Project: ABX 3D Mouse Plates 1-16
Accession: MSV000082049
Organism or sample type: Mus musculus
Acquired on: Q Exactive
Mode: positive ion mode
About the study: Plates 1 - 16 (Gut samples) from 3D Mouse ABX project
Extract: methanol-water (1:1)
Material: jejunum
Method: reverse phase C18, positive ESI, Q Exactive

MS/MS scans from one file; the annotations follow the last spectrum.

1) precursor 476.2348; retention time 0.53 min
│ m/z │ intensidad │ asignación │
│ 129.102 │ 100 │  │
│ 86.097 │ 99 │ C5H12N+ │
│ 84.081 │ 97 │ C5H10N+ │
│ 72.081 │ 60 │ C4H10N+ │
│ 84.045 │ 28 │ C4H6NO+ │
│ 101.071 │ 24 │ C4H9N2O+ │
│ 173.129 │ 24 │ C8H17N2O2+ │
│ 74.060 │ 21 │ C3H8NO+ │
│ 147.076 │ 16 │ C5H11N2O3+ │
│ 217.082 │ 16 │ C8H13N2O5+ │
│ 70.065 │ 16 │ C4H8N+ │
│ 201.124 │ 15 │ C9H17N2O3+ │
│ 102.055 │ 14 │ C4H8NO2+ │
│ 130.050 │ 14 │ C5H8NO3+ │
│ 187.144 │ 13 │ C9H19N2O2+ │
│ 258.109 │ 13 │ C10H16N3O5+ │
│ 129.066 │ 12 │ C5H9N2O2+ │
│ 229.119 │ 11 │ C10H17N2O4+ │
2) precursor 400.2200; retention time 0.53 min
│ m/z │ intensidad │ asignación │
│ 70.065 │ 100 │ C4H8N+ │
│ 187.108 │ 40 │ C8H15N2O3+ │
│ 86.097 │ 30 │ C5H12N+ │
│ 72.081 │ 28 │ C4H10N+ │
│ 155.082 │ 20 │ C7H11N2O2+ │
│ 110.071 │ 19 │ C5H8N3+ │
│ 215.139 │ 19 │ C10H19N2O3+ (loss of C7H11N3O3) │
│ 129.102 │ 15 │  │
│ 156.077 │ 14 │ C6H10N3O2+ │
│ 116.071 │ 13 │ C5H10NO2+ │
│ 127.087 │ 12 │ C6H11N2O+ │
│ 173.092 │ 12 │ C7H13N2O3+ │
│ 84.081 │ 11 │ C5H10N+ │
│ 175.119 │ 11 │ C6H15N4O2+ │
│ 230.114 │ 9 │ C9H16N3O4+ (loss of C8H14N2O2) │
│ 186.123 │ 8 │ C8H16N3O2+ │
│ 143.118 │ 7 │ C7H15N2O+ │
│ 169.134 │ 6 │ C9H17N2O+ │
3) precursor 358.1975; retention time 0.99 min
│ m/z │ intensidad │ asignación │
│ 86.097 │ 100 │ C5H12N+ │
│ 70.066 │ 76 │ C4H8N+ │
│ 129.102 │ 38 │  │
│ 84.081 │ 27 │ C5H10N+ │
│ 116.071 │ 26 │ C5H10NO2+ │
│ 72.081 │ 25 │ C4H10N+ │
│ 132.102 │ 23 │ C6H14NO2+ │
│ 209.092 │ 21 │ C10H13N2O3+ (loss of C6H15NO3) │
│ 181.097 │ 20 │ C9H13N2O2+ (loss of C7H15NO4) │
│ 245.114 │ 14 │ C10H17N2O5+ (loss of C6H11NO) │
│ 229.155 │ 13 │ C11H21N2O3+ (loss of C5H7NO3) │
│ 185.165 │ 13 │ C10H21N2O+ (loss of C6H7NO5) │
│ 199.181 │ 13 │ C11H23N2O+ (loss of C5H5NO5) │
│ 84.045 │ 10 │ C4H6NO+ │
│ 244.166 │ 8 │ C11H22N3O3+ (loss of C5H6O3) │
│ 187.108 │ 7 │ C8H15N2O3+ (loss of C8H13NO3) │
│ 133.061 │ 7 │ C4H9N2O3+ │
│ 110.071 │ 7 │ C5H8N3+ │

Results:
1 (476.2348): The ion is C19H34N5O9+.
2 (400.2200): C17H30N5O6+; most likely C17H29N5O6 as [M+H]+. No structure assigned.
3 (358.1975): C16H28N3O6+; most likely C16H27N3O6 as [M+H]+. No structure assigned. Class: Carboxylic acids and derivatives.
Chance of each structure for C16H27N3O6 [M+H]+: Pro-Glu-Ile, CCC(C)C(NC(=O)C(CCC(=O)O)NC(=O)C1CCCN1)C(=O)O, p=0.12; Glu-Ile-Pro, CCC(C)C(NC(=O)C(N)CCC(=O)O)C(=O)N1CCCC1C(=O)O, p=0.03; something else, p=0.85
